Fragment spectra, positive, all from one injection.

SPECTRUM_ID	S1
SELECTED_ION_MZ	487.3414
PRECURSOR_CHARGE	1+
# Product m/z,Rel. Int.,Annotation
109.0986,145,
121.0999,225,
135.1174,273,C10H15+
149.1319,226,C11H17+
163.1487,270,C12H19+
187.0726,126,
187.1489,310,
188.1537,132,
191.1791,999,C14H23+
192.1844,158,
201.1270,452,C14H17O+
203.1787,332,C15H23+
213.1641,170,C16H21+
217.1590,190,C15H21O+
261.1483,239,C16H21O3+
289.1779,181,
407.3283,247,
433.3079,198,C30H41O2+ loss of 3 H2O
//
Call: Ion C30H47O5+, likely [M+H]+ of C30H46O5; structure open. (p = 0.93). Retention time: 349 s.
Structure candidates for C30H46O5 [M+H]+, most likely first: Bridgesigenin A, CC1(CO)CC2C3=CCC4C5(C)CCC(O)C(C)(C)C5CCC4(C)C3(C)C3CC2(CC1O)C(=O)O3 20%; CC1(CO)CC2C3=CCC4C5(C)CCC(O)C(C)(C)C5CCC4(C)C3(C)CC(O)C23CC1OC3=O 6%; something else 74%

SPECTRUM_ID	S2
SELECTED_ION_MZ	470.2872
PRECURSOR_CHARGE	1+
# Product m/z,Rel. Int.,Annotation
147.1189,61,
159.1185,58,
203.1800,45,
215.1777,63,
229.1584,48,C16H21O+
229.1987,46,
321.2555,99,
339.2706,180,
340.2716,63,
381.3151,47,
395.2554,128,C24H36NaO3+ loss of C2H5NO2
397.2711,336,C24H38NaO3+ loss of C2H3NO2
398.2742,58,
414.2997,335,
415.3062,145,
454.2918,336,
455.2999,55,
470.2864,999,C26H41NNaO5+ (precursor)
//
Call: The ion is C26H41NNaO5+. This ion alone may not settle the call. (p = 0.98). Retention time: 302 s.

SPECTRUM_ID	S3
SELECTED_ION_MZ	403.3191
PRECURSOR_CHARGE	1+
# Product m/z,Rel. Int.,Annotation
145.1016,299,C11H13+
147.1170,473,C11H15+
159.1156,503,C12H15+
161.1316,446,C12H17+
173.1335,420,
175.1476,295,C13H19+
185.1327,358,C14H17+
187.1479,475,C14H19+
189.1642,368,C14H21+
199.1479,633,C15H19+
201.1628,717,C15H21+
203.1801,319,
213.1636,425,C16H21+
215.1778,312,
241.1985,268,
295.2440,402,
349.2873,685,C26H37+ loss of 3 H2O
367.2992,999,C26H39O+ loss of 2 H2O
//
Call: The ion is C26H43O3+. (p = 1.00). Retention time: 372 s.

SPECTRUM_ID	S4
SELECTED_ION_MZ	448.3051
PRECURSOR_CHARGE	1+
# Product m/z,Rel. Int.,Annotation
147.1161,150,C11H15+
158.0815,169,C7H12NO3+
159.1171,329,C12H15+
161.1324,177,C12H17+
185.1316,242,C14H17+
187.1479,190,C14H19+
199.1475,289,C15H19+
211.1476,303,C16H19+
213.1642,393,C16H21+
227.1429,195,C16H19O+
229.1595,188,
237.1634,156,C18H21+
319.2414,537,C24H31+
337.2523,999,C24H33O+
338.2544,304,
355.2624,310,C24H35O2+ loss of C2H7NO3
412.2838,607,C26H38NO3+ loss of 2 H2O
430.2953,179,C26H40NO4+ loss of H2O
//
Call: The ion is C26H42NO5+. Class: Steroids and steroid derivatives. (p = 1.00). Retention time: 290 s.

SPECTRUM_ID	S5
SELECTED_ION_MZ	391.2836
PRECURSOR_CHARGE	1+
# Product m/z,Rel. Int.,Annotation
119.0854,169,C9H11+
133.1009,205,C10H13+
145.1010,231,C11H13+
147.1168,267,C11H15+
159.1162,355,C12H15+
161.1326,254,C12H17+
173.1333,236,
185.1311,205,C14H17+
187.1485,153,C14H19+
199.1474,361,C15H19+
213.1636,281,C16H21+
223.1480,160,
227.1419,171,
247.1699,148,
319.2426,289,C24H31+ loss of H8O4
337.2513,656,C24H33O+ loss of 3 H2O
355.2617,999,C24H35O2+ loss of 2 H2O
356.2639,221,
//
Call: Ion C24H39O4+, likely [M+H]+ of C24H38O4; structure open. (p = 0.78). Retention time: 314 s.
Structure candidates, most likely first: CC(CCC(=O)O)C1CCC2C3CC(=O)C4CC(O)CCC4(C)C3CCC12C as [M+H]+ 16%; 3beta,7beta-Dihydroxychol-5-en-24-oic Acid, CC(CCC(=O)O)C1CCC2C3C(O)C=C4CC(O)CCC4(C)C3CCC12C as [M+H]+ 6%; Muricholic acid, CC(CCC(=O)O)C1CCC2C3C(O)C(O)C4CC(O)CCC4(C)C3CCC12C as [M+H-H2O]+ 4%; 12alpha-hydroxy-3-oxo-5beta-cholan-24-oate, CC(CCC(=O)O)C1CCC2C3CCC4CC(=O)CCC4(C)C3CC(O)C12C as [M+H]+ 4%; something else 70%

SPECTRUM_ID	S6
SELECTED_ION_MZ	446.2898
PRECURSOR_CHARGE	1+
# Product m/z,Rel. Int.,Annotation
159.1168,964,C12H15+
161.1327,287,C12H17+
173.1326,163,C13H17+
185.1320,200,C14H17+
199.1478,256,C15H19+
209.1323,163,C16H17+
211.1481,291,C16H19+
213.1636,317,C16H21+
227.1432,172,C16H19O+
277.1945,186,
285.1841,172,
319.2410,408,C24H31+
335.2360,666,C24H31O+
337.2519,829,C24H33O+
353.2473,999,C24H33O2+ loss of C2H7NO3
354.2496,225,
355.2613,222,C24H35O2+ loss of C2H5NO3
412.2838,467,
//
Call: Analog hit: glycohyocholic acid | CC(CCC(=O)NCC(=O)O)C1CCC2C3C(O)C(O)C4CC(O)CCC4(C)C3CCC12C | [M+H-H2O]+ | delta -2.0157 | -H2. That gives C26H40NO5+. Treat the relationship as a lead only. Retention time: 288 s.

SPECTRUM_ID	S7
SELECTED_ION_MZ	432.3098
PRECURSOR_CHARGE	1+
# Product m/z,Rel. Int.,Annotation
133.1010,460,C10H13+
147.1158,493,C11H15+
158.0806,538,C7H12NO3+
159.1173,570,C12H15+
161.1331,724,C12H17+
163.1481,325,C12H19+
175.1481,458,C13H19+
177.1255,707,
185.1322,447,C14H17+
199.1482,743,C15H19+
201.1638,633,C15H21+
211.1470,384,C16H19+
213.1634,672,C16H21+
215.1782,517,C16H23+
321.2574,727,C24H33+
337.2504,346,
339.2673,999,C24H35O+ loss of C2H7NO3
414.2994,865,C26H40NO3+ loss of H2O
//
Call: The ion is C26H42NO4+. (p = 0.99). Retention time: 292 s.

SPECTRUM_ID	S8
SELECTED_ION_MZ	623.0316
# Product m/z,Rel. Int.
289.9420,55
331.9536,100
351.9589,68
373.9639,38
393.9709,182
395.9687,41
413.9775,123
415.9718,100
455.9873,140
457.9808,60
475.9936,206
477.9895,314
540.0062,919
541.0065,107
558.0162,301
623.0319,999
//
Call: Unknown. Retention time: 290 s.

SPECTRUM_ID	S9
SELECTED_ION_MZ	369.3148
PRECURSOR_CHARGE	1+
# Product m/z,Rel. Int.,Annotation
119.0856,322,C9H11+
121.1011,349,C9H13+
133.1027,450,
135.1156,491,
145.1015,381,C11H13+
147.1181,647,
149.1324,557,C11H17+
159.1170,331,C12H15+
161.1331,590,C12H17+
163.1489,331,
173.1328,500,C13H17+
175.1478,553,C13H19+
187.1481,999,C14H19+
189.1636,850,C14H21+
201.1639,895,C15H21+
215.1794,845,C16H23+
351.3044,845,C26H39+ loss of H2O
369.3157,596,C26H41O+ (precursor)
//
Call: The ion is C26H41O+. (p = 1.00). Retention time: 389 s.

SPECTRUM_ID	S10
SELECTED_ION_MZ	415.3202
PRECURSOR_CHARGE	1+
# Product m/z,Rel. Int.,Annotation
109.1009,388,C8H13+
121.1003,270,C9H13+
133.1003,436,C10H13+
135.1161,551,C10H15+
147.1165,637,C11H15+
149.1317,524,C11H17+
159.1155,258,C12H15+
161.1321,664,C12H17+
163.1479,389,C12H19+
175.1476,487,C13H19+
189.1636,473,C14H21+
201.1628,652,C15H21+
215.1794,844,C16H23+
229.1953,363,C17H25+
243.2118,408,
257.2248,438,
305.2118,272,
415.3193,999,C27H43O3+ (precursor)
//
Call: The ion is C27H43O3+. (p = 1.00). Retention time: 309 s.

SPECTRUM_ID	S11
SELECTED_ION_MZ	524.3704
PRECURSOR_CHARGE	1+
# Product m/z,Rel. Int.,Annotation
104.1070,200,C5H14NO+
124.9985,88,
184.0723,999,C5H15NO4P+
185.0765,69,
258.1057,60,
341.3023,107,
506.3578,40,C26H53NO6P+ loss of H2O
524.3636,45,
//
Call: lysophosphatidylcholine; LPC 18:0; C26H54NO7P; [M+H]+. Retention time: 381 s.

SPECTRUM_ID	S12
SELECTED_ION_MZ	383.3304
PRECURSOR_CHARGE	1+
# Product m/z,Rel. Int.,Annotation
109.1026,162,
145.1007,165,C11H13+
147.1167,198,C11H15+
159.1167,183,C12H15+
171.1158,195,C13H15+
173.1332,268,
199.1473,243,C15H19+
213.1622,301,
215.1797,204,C16H23+
227.1798,287,C17H23+
239.1793,191,C18H23+
253.1952,304,C19H25+
254.2026,205,C19H26+•
255.2095,259,C19H27+
281.2266,365,C21H29+
282.2317,157,
365.3201,999,C27H41+ loss of H2O
366.3222,228,
//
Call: The ion is C27H43O+. May be an in-source fragment. (p = 1.00). Retention time: 307 s.

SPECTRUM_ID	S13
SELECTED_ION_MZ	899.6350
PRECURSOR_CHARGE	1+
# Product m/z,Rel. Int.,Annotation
321.2563,24,
339.2676,66,C24H35O+
414.2995,999,C26H40NO3+
415.3034,251,
416.3060,39,
432.3102,190,C26H42NO4+
433.3139,54,
450.3217,125,C26H44NO5+
451.3232,26,
//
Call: The ion is C52H87N2O10+. (p = 1.00). Retention time: 303 s.
Structure candidates for C26H43NO5 [2M+H]+, most likely first: Glycoursodeoxycholic acid, CC(CCC(=O)NCC(=O)O)C1CCC2C3C(O)CC4CC(O)CCC4(C)C3CCC12C 30%; glycodeoxycholic acid, CC(CCC(=O)NCC(=O)O)C1CCC2C3CCC4CC(O)CCC4(C)C3CC(O)C12C 6%; Glycohyodeoxycholic acid, CC(CCC(=O)NCC(=O)O)C1CCC2C3CC(O)C4CC(O)CCC4(C)C3CCC12C 5%; something else 59%

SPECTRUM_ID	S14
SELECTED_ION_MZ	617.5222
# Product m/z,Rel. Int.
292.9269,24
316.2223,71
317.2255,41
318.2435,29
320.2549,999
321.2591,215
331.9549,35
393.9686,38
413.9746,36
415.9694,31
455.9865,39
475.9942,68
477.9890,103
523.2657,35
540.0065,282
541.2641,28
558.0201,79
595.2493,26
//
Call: No confident match or formula. Retention time: 349 s.

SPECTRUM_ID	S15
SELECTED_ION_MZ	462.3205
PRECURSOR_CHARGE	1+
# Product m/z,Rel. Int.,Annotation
106.0502,554,C3H8NO3+
159.1160,395,C12H15+
161.1327,464,C12H17+
177.1271,354,C12H17O+
188.0896,379,
199.1481,283,C15H19+
201.1621,612,
211.1466,290,
215.1784,429,C16H23+
229.1598,304,
253.1941,289,C19H25+
254.2010,417,
321.2569,824,C24H33+
337.2526,322,C24H33O+
339.2677,999,C24H35O+
353.2474,540,C24H33O2+
444.3093,793,C27H42NO4+ loss of H2O
446.2912,372,
//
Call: The ion is C27H44NO5+. Class: Steroids and steroid derivatives. (p = 0.99). Retention time: 287 s.

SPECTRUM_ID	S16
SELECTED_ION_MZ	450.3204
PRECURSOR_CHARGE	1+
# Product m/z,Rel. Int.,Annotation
107.0865,212,
147.1154,332,
149.1324,250,C11H17+
158.0811,369,C7H12NO3+
159.1172,208,C12H15+
161.1309,243,
199.1476,215,C15H19+
201.1636,375,C15H21+
211.1472,326,C16H19+
213.1635,263,C16H21+
215.1792,540,C16H23+
229.1578,377,C16H21O+
321.2573,632,C24H33+
322.2603,217,
339.2674,999,C24H35O+
340.2713,230,
414.2992,999,C26H40NO3+ loss of 2 H2O
415.3021,224,
//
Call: The ion is C26H44NO5+. May be an in-source fragment. (p = 1.00). Retention time: 304 s.

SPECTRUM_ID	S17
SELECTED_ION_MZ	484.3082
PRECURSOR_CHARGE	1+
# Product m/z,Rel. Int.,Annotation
126.0220,999,C2H8NO3S+
135.1157,232,C10H15+
147.1158,154,C11H15+
149.1319,351,C11H17+
159.1161,164,C12H15+
163.1484,183,C12H19+
173.1311,179,
177.1286,186,
189.1625,184,C14H21+
203.1791,169,C15H23+
208.0619,264,
215.1799,179,C16H23+
229.1969,151,
323.2726,548,C24H35+
341.2837,596,C24H37O+
342.2868,174,
466.2974,703,C26H44NO4S+ loss of H2O
467.3007,270,
//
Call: [M+H]+ of Taurolithocholic acid (C26H45NO5S); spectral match. C(=O)(CCC(C)C1CCC2C3CCC4CC(O)CCC4(C)C3CCC12C)NCCS(=O)(=O)O Alternative with the same formula: CC(CCC(=O)NCCS(=O)(=O)O)C1CCC2C3CCC4CCCCC4(C)C3CC(O)C12C. Retention time: 309 s.

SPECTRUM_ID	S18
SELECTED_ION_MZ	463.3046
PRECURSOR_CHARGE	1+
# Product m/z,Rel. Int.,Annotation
115.0404,114,
121.0650,166,C8H9O+
145.1007,101,C11H13+
159.1164,129,C12H15+
179.0702,90,C10H11O3+
193.0848,704,C11H13O3+
195.1006,146,C11H15O3+
197.0817,158,
211.0962,872,C11H15O4+
215.1793,999,C16H23+
216.1825,162,
253.1944,567,C19H25+
254.2002,124,
271.2061,297,C19H27O+
409.2726,183,C27H37O3+ loss of 3 H2O
427.2830,438,C27H39O4+ loss of 2 H2O
428.2881,131,
445.2945,352,C27H41O5+ loss of H2O
//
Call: The ion is C27H43O6+. (p = 0.93). Retention time: 335 s.

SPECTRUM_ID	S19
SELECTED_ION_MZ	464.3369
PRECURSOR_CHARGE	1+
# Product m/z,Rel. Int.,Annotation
147.1160,311,C11H15+
149.1328,227,C11H17+
159.1182,233,
161.1321,354,C12H17+
172.0956,398,C8H14NO3+
175.1469,349,C13H19+
177.1271,368,C12H17O+
199.1488,247,
201.1633,585,C15H21+
213.1618,239,
215.1787,645,C16H23+
254.2043,259,
321.2566,510,C24H33+
339.2688,903,C24H35O+
340.2744,224,
414.2991,720,C26H40NO3+ loss of CH6O2
428.3156,999,C27H42NO3+ loss of 2 H2O
429.3192,268,
//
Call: [M+H]+ of C27H45NO5: Ala-DCA, CC(NC(=O)CCC(C)C1CCC2C3CCC4CC(O)CCC4(C)C3CC(O)C12C)C(=O)O, or an isomer much like it. Class: Steroids and steroid derivatives. (p = 0.92). Retention time: 300 s.
Structure candidates for C27H45NO5 [M+H]+, most likely first: Ala-DCA, CC(NC(=O)CCC(C)C1CCC2C3CCC4CC(O)CCC4(C)C3CC(O)C12C)C(=O)O 8%; CC(CCC(=O)N(C)CC(=O)O)C1CCC2C3C(O)CC4CCCCC4(C)C3CC(O)C12C 4%; CC(CCC(=O)N(C)CC(=O)O)C1CCC2C3CCC4CC(O)CCC4(C)C3CC(O)C12C 3%; something else 85%

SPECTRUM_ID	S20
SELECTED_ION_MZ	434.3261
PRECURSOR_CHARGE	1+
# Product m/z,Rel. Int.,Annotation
121.1001,189,C9H13+
135.1161,293,C10H15+
147.1168,231,C11H15+
149.1321,252,C11H17+
159.1157,224,C12H15+
161.1327,282,C12H17+
163.1476,206,C12H19+
177.1273,186,C12H17O+
187.1485,197,C14H19+
201.1626,219,C15H21+
213.1641,315,C16H21+
215.1799,249,C16H23+
241.1938,219,C18H25+
323.2734,999,C24H35+
324.2739,245,
341.2828,786,C24H37O+ loss of C2H7NO3
342.2860,244,
416.3170,414,
//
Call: The ion is C26H44NO4+. (p = 1.00). Retention time: 341 s.

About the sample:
Study organism: Chordata
Acquired on: maXis
Material: feces (bile acid extract)
Animal group: mammal
Method: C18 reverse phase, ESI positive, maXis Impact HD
Health: no disease reported
Extract: methanol (100%)
Dataset: TEST Bile Acids
